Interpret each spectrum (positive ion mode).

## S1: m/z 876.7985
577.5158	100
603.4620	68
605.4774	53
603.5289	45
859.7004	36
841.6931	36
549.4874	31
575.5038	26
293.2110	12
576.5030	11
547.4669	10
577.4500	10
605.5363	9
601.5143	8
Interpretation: triacylglycerol; TG 52:2; C55H102O6; [M+NH4]+. Sum composition; the individual chains are not resolved. Eluted at 8.7 min.
Peaks:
577.5158: C37H69O4+
575.5038: C37H67O4+
549.4874: C35H65O4+
293.2110: C18H29O3+

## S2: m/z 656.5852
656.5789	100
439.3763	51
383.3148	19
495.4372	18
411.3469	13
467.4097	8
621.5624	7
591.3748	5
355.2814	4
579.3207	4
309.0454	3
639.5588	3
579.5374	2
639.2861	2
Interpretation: triacylglycerol; TG 36:0; C39H74O6; [M+NH4]+. Eluted at 8.7 min.
Peaks:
656.5789: precursor
495.4372: C31H59O4+
467.4097: C29H55O4+
439.3763: C27H51O4+
411.3469: C25H47O4+
383.3148: C23H43O4+
355.2814: C21H39O4+

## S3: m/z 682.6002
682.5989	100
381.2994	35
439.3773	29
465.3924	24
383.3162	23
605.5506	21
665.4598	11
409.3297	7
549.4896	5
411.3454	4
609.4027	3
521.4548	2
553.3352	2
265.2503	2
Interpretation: Lipid: TG 38:1 (C41H76O6, [M+NH4]+). Eluted at 8.8 min.
Peaks:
682.5989: precursor
605.5506: C39H73O4+ loss of C2H7NO2
521.4548: C33H61O4+
465.3924: C29H53O4+
439.3773: C27H51O4+
411.3454: C25H47O4+
409.3297: C25H45O4+
383.3162: C23H43O4+
381.2994: C23H41O4+

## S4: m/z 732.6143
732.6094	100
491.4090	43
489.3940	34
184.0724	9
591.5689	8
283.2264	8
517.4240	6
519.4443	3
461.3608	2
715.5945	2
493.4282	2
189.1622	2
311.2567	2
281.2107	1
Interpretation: Lipid: TG 42:4 (C45H78O6, [M+NH4]+). Only the total of carbons and double bonds is known. Eluted at 8.8 min.
Peaks:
732.6094: precursor
591.5689: C39H75O3+
517.4240: C33H57O4+
491.4090: C31H55O4+
489.3940: C31H53O4+
461.3608: C29H49O4+
283.2264: C17H31O3+

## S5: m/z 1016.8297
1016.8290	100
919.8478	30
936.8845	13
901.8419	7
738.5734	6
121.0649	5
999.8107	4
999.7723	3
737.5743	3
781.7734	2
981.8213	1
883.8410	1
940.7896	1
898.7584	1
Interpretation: Not annotated. Eluted at 8.8 min.

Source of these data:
Organism: Aedes albopictus
Sample: time: 11 days post-oviposition; treatment: short day photoperiod (8h light:16h dark), diapause; material: eggs; method: QTOF positive mode
Title: Metabolomics Workbench ST000722 - GNPS - Metabolomics of Diapause in Aedes albopictus
